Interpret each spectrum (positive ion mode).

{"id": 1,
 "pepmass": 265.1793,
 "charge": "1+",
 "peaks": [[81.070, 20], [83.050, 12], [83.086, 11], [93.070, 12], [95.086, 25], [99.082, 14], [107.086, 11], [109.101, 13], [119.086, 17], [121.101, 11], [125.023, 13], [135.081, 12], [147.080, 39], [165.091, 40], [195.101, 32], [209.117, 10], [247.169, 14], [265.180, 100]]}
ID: Ion formula C16H25O3+; adduct and structure open. Confidence 1.00. RT = 5.1 min.
Peak assignments: 265.180 precursor; 247.169 C16H23O2+ loss of H2O; 209.117 C12H17O3+ loss of C4H8; 195.101 C11H15O3+ loss of C5H10; 165.091 C10H13O2+; 147.080 C10H11O+; 135.081 C9H11O+; 125.023 C6H5O3+; 121.101 C9H13+; 119.086 C9H11+; 109.101 C8H13+; 107.086 C8H11+; 95.086 C7H11+; 93.070 C7H9+; 83.086 C6H11+; 83.050 C5H7O+; 81.070 C6H9+

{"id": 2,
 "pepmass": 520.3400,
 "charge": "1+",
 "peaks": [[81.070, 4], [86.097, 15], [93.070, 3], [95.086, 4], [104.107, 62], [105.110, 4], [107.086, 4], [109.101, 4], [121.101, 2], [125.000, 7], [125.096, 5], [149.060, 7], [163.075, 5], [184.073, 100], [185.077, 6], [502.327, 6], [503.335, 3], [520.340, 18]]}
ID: Level 3: LPC 18:2 | C26H50NO7P | [M+H]+. RT = 5.2 min.
Peak assignments: 520.340 precursor; 502.327 C26H49NO6P+ loss of H2O; 184.073 C5H15NO4P+; 163.075 C10H11O2+; 149.060 C9H9O2+; 125.000 C2H6O4P+; 109.101 C8H13+; 107.086 C8H11+; 104.107 C5H14NO+; 95.086 C7H11+; 86.097 C5H12N+

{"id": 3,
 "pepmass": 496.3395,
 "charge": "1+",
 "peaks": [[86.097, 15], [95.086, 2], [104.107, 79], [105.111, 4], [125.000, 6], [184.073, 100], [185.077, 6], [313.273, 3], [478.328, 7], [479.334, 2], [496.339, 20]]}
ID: Fragments are those of a lysophosphatidylcholine. Mass fits LPC 16:0, C24H50NO7P, as [M+H]+. RT = 5.2 min.
Peak assignments: 496.339 precursor; 478.328 C24H49NO6P+ loss of H2O; 184.073 C5H15NO4P+; 125.000 C2H6O4P+; 104.107 C5H14NO+; 86.097 C5H12N+

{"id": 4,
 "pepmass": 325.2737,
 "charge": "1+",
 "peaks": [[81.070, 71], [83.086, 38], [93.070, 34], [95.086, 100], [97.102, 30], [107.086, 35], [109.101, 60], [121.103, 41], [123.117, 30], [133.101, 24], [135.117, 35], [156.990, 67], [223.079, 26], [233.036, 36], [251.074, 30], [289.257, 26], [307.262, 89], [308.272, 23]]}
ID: Level 3: related to FA 20:2, with +O (+15.9949 Da). So [M+H]+ of C20H36O3. Treat the relationship as a lead only. RT = 5.2 min.
Peak assignments: 307.262 C20H35O2+ loss of H2O; 135.117 C10H15+; 133.101 C10H13+; 123.117 C9H15+; 109.101 C8H13+; 107.086 C8H11+; 97.102 C7H13+; 95.086 C7H11+; 93.070 C7H9+; 83.086 C6H11+; 81.070 C6H9+

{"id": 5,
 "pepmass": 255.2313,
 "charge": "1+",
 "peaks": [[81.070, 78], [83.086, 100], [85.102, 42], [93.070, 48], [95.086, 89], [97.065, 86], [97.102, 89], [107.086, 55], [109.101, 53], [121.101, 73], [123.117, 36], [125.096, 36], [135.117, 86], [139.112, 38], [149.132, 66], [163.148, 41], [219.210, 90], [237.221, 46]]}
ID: Ion formula C16H31O2+; adduct and structure open. Confidence 1.00. RT = 5.3 min.
Peak assignments: 237.221 C16H29O+ loss of H2O; 219.210 C16H27+ loss of 2 H2O; 139.112 C9H15O+; 135.117 C10H15+; 123.117 C9H15+; 121.101 C9H13+; 109.101 C8H13+; 107.086 C8H11+; 97.102 C7H13+; 97.065 C6H9O+; 95.086 C7H11+; 93.070 C7H9+; 85.102 C6H13+; 83.086 C6H11+; 81.070 C6H9+

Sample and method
Listed for the study as a whole: Homo sapiens, environmental samples
Mass spectrometer: Orbitrap (Q-Exactive)
Study design: Runs are organised into five groups on two plates, with blanks and QC runs.
Preparation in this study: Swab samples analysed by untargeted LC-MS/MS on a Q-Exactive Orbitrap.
Run details: material: swab
Accession: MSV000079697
